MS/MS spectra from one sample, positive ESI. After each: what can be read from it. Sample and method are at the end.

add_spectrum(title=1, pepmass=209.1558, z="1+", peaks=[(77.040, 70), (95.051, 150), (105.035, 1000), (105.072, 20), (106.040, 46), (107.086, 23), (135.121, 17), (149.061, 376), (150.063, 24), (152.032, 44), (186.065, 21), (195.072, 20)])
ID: Fragments: 105.035 C7H5O+, 95.051 C6H7O+. The ion is C13H21O2+. Confidence 0.99. It comes off at 324 s.

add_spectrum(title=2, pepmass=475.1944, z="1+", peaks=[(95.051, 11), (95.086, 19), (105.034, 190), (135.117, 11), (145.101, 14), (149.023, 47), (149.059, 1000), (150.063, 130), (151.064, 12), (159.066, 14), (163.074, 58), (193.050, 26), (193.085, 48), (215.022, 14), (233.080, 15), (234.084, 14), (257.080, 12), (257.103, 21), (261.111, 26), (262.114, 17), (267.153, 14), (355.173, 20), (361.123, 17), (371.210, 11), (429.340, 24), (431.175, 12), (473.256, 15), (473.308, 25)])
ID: The ion is C25H31O9+. This ion alone may not settle the call. Confidence 0.94. It comes off at 341 s.

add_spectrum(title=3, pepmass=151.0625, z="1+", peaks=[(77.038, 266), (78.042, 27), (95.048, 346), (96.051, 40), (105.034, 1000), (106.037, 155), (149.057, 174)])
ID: Ion C6H7N4O+, likely [M+H]+ of C6H6N4O; structure open. Confidence 0.91. It comes off at 363 s.

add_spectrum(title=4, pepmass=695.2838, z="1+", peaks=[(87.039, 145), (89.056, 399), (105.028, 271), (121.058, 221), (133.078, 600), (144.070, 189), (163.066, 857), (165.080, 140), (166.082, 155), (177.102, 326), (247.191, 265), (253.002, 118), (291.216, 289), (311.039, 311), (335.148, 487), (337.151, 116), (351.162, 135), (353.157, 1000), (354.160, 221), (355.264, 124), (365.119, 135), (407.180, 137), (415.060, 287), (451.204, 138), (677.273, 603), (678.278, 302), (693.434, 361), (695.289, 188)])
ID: Assigned ions: 677.273 C34H40F3N2O9+, 247.191 C13H27O4+. Level 4: C34H41F3N2O10 | [M+H]+. It comes off at 412 s.

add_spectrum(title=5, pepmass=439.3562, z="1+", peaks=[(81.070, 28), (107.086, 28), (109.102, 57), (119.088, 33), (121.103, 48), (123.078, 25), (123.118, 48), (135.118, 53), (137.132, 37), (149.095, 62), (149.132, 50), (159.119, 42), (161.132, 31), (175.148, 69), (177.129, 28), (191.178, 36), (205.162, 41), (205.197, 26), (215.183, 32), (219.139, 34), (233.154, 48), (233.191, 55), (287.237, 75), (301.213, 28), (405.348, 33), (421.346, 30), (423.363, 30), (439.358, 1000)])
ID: Assigned ions: 287.237 C20H31O+, 233.191 C16H25O+, 175.148 C13H19+, 149.095 C10H13O+, 135.118 C10H15+, 109.102 C8H13+. Ion C30H47O2+, likely [M+H]+ of C30H46O2; structure open. Class: Prenol lipids. Confidence 0.85. It comes off at 548 s.

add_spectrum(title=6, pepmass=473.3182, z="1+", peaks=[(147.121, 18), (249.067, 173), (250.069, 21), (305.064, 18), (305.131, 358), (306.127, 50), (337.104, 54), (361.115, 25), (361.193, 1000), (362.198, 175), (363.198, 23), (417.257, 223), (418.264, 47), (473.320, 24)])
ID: Fragments: 417.257 C25H38O3P+, 361.193 C21H30O3P+, 305.131 C17H22O3P+. Ion C29H46O3P+, likely [M+H]+ of C29H45O3P; structure open. Confidence 0.94. It comes off at 560 s.
Possible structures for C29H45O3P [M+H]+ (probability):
0.25 CC(C)(C)c1ccc(OP(C)(=O)Oc2ccc(C(C)(C)C)cc2C(C)(C)C)c(C(C)(C)C)c1
0.14 bis(2,4-ditert-butylphenyl) methyl phosphite, COP(Oc1ccc(C(C)(C)C)cc1C(C)(C)C)Oc1ccc(C(C)(C)C)cc1C(C)(C)C
0.11 Cc1cc(C(C)(C)C)c(OP(O)Oc2ccc(C(C)(C)C)cc2C(C)(C)C)c(C(C)(C)C)c1
0.50 none of these

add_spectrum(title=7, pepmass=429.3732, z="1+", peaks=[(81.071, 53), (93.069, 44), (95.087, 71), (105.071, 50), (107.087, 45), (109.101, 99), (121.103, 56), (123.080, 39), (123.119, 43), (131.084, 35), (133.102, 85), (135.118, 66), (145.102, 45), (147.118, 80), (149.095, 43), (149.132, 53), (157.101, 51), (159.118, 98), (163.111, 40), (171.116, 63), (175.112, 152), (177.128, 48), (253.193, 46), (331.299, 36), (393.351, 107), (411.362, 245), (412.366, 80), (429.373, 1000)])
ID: Fragments: 411.362 C29H47O+, 393.351 C29H45+, 175.112 C12H15O+. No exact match. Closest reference: 7-Oxocholesterol, CC(C)CCCC(C)C1CCC2C3C(=O)C=C4CC(O)CCC4(C)C3CCC12C ([M+H]+ 401.3414), shifted by +28.0313 (+C2H4). That gives C29H48O2 ([M+H]+). The formula is firmer than the structure. It comes off at 567 s.

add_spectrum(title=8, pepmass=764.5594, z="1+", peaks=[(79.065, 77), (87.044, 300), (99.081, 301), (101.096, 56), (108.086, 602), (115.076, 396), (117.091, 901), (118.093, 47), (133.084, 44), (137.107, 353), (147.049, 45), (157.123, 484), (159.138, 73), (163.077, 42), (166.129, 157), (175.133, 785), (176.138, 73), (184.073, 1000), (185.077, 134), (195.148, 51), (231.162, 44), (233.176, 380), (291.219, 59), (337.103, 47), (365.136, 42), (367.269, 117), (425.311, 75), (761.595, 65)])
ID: Peaks explained: 184.073 C5H15NO4P+, 117.091 C6H13O2+. Level 3: PC O-36:6 | C44H78NO7P | [M+H]+. Sum composition; the individual chains are not resolved. It comes off at 579 s.

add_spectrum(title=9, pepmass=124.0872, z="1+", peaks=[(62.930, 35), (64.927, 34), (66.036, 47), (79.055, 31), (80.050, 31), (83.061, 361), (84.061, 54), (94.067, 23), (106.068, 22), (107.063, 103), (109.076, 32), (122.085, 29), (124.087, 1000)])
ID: Fragments: 83.061 C4H7N2+, 80.050 C5H6N+. The ion is C6H10N3+. Confidence 1.00. It comes off at 732 s.

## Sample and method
Organism: Homo sapiens
Instrument: maXis
Study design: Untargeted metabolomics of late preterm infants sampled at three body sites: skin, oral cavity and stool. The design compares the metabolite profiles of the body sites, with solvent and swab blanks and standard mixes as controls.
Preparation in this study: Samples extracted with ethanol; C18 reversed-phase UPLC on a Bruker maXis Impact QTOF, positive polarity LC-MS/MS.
Material: oral cavity swab
Clinical group: healthy late preterm infant
Method: C18 RP-UPLC maXis Impact positive mode
